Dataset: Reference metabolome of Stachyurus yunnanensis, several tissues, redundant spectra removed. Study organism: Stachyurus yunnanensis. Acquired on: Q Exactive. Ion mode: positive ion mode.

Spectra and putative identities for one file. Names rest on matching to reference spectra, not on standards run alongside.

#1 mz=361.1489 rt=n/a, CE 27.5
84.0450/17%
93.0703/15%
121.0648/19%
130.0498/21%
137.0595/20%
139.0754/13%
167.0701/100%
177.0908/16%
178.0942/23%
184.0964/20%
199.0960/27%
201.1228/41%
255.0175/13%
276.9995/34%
Composition C16H25O9+; not identified further. Estimated probability 0.96.

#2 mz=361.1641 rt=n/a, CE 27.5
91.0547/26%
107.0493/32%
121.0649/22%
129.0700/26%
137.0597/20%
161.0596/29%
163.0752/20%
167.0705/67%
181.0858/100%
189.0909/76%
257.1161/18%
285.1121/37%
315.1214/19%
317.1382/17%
Composition C20H25O6+; not identified further. Estimated probability 1.00.

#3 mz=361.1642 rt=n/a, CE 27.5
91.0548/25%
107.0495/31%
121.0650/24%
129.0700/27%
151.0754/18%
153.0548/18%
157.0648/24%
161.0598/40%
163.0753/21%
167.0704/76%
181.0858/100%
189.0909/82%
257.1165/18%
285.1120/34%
Composition C20H25O6+; not identified further. Estimated probability 1.00.

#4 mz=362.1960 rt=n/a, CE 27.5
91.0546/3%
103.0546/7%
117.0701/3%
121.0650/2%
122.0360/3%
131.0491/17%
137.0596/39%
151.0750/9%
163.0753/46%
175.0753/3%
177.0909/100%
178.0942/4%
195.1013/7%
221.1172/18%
C20H28NO5+; most likely C20H24O5 as [M+NH4]+. No structure assigned. Estimated probability 0.98.

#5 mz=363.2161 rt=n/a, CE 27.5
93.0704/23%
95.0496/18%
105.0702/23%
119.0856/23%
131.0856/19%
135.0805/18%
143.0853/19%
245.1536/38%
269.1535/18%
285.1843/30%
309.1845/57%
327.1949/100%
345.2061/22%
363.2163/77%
C21H31O5+; most likely C21H30O5 as [M+H]+. No structure assigned. Estimated probability 0.85.

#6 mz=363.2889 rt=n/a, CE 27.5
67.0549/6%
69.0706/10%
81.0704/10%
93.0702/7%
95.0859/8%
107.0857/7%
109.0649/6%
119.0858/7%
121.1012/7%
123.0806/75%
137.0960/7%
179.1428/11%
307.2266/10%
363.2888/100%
C23H39O3+; most likely C23H38O3 as [M+H]+. No structure assigned. Estimated probability 0.72.
Chance of each structure for C23H38O3 [M+H]+: methyl 11-(3,4-dimethyl-5-pentylfuran-2-yl)undec-10-enoate, CCCCCc1oc(C=CCCCCCCCCC(=O)OC)c(C)c1C (0.29); none of these (0.71)

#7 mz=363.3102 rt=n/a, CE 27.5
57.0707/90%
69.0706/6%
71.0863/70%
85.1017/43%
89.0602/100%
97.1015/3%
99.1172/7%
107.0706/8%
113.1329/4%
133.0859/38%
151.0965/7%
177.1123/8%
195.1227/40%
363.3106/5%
[M+H]+, C20H42O5, CCCCCCCCCCCCOCCOCCOCCOCCO, 3,6,9,12-Tetraoxatetracosan-1-ol [level 2] Chain isomers are possible.

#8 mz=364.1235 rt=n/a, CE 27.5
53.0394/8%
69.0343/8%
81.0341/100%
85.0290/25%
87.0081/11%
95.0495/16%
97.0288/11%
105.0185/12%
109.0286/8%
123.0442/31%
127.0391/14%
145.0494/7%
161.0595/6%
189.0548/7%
Composition C14H22NO10+; not identified further. Class: Organooxygen compounds. Estimated probability 1.00.

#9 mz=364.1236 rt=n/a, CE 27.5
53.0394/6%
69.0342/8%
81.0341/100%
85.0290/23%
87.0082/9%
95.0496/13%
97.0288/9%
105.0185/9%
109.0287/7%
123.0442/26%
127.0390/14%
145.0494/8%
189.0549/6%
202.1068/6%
Composition C14H22NO10+; not identified further. Class: Organooxygen compounds. Estimated probability 1.00.

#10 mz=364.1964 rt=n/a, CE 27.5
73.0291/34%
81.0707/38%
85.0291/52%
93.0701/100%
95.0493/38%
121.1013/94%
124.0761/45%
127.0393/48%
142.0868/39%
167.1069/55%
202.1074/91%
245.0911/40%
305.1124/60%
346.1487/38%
Composition C16H30NO8+; not identified further. Estimated probability 0.96.

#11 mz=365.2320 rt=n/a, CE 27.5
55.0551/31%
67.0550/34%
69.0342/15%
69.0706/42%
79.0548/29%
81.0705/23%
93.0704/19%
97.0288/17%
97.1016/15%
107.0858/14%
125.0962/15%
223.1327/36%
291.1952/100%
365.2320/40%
Composition C21H33O5+; not identified further. Estimated probability 0.99.

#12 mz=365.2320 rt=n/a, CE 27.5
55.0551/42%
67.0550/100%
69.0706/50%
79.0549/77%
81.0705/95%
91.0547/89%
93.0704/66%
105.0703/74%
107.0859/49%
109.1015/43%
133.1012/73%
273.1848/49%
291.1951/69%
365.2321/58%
Composition C21H33O5+; not identified further. Estimated probability 1.00.

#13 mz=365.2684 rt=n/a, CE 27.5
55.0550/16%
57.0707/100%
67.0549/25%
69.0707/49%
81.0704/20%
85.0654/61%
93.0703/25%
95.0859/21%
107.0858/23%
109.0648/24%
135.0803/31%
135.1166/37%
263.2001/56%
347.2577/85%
Composition C22H37O4+; not identified further. Estimated probability 0.99.

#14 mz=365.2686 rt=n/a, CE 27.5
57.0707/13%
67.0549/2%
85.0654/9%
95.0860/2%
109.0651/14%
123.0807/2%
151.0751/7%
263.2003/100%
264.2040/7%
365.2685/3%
Composition C22H37O4+; not identified further. Estimated probability 0.95.

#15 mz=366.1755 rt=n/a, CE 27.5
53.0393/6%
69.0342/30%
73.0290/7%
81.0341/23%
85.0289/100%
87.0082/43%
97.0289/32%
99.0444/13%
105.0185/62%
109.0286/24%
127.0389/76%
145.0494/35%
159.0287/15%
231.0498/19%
C15H28NO9+; most likely C15H24O9 as [M+NH4]+. No structure assigned. Estimated probability 1.00.
Chance of each structure for C15H24O9 [M+NH4]+: CCC=CCCOC1OC(COC(=O)CC(=O)O)C(O)C(O)C1O (0.43); none of these (0.57)

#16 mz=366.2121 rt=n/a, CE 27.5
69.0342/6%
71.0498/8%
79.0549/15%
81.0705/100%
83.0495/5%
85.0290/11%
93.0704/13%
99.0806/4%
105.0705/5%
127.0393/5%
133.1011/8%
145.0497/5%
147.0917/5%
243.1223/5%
C16H32NO8+; most likely C16H28O8 as [M+NH4]+. No structure assigned. Estimated probability 0.97.

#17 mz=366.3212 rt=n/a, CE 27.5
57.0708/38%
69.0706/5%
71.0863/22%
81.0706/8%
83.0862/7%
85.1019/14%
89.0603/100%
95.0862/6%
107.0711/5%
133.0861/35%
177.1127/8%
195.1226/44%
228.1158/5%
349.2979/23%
C19H44NO5+; most likely C19H40O5 as [M+NH4]+. No structure assigned. Class: Organooxygen compounds. Estimated probability 0.98.
Chance of each structure for C19H40O5 [M+NH4]+: 2-[2-[2-(2-undecoxyethoxy)ethoxy]ethoxy]ethanol, CCCCCCCCCCCOCCOCCOCCOCCO (0.50); 2-[2-[2-[2-(9-methyldecoxy)ethoxy]ethoxy]ethoxy]ethanol, CC(C)CCCCCCCCOCCOCCOCCOCCO (0.04); none of these (0.46)

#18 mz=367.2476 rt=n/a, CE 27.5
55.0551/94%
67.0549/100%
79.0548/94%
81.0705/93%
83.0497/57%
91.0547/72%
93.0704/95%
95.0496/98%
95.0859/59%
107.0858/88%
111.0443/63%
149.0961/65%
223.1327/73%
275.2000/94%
Composition C21H35O5+; not identified further. Estimated probability 0.99.

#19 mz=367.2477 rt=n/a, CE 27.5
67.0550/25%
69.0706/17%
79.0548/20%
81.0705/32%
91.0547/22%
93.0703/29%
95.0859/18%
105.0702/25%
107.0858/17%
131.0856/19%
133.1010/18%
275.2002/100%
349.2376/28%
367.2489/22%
Composition C21H35O5+; not identified further. Estimated probability 1.00.

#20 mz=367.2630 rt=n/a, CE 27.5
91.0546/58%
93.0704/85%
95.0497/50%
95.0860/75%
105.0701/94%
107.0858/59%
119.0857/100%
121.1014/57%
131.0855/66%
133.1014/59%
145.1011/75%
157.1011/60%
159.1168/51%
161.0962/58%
Composition C25H35O2+; not identified further. Class: Prenol lipids. Estimated probability 0.99.
Chance of each structure: CC(C=O)=CC=CC=C(C)C=CC=C(C)C=CC1C(C)=CC(O)CC1(C)C as [M+H]+ (0.19); CC(C=O)=CC=CC=C(C)C=CC=C(C)C=CC1(O)C(C)(C)CCCC1(C)O as [M+H-H2O]+ (0.08); none of these (0.73)
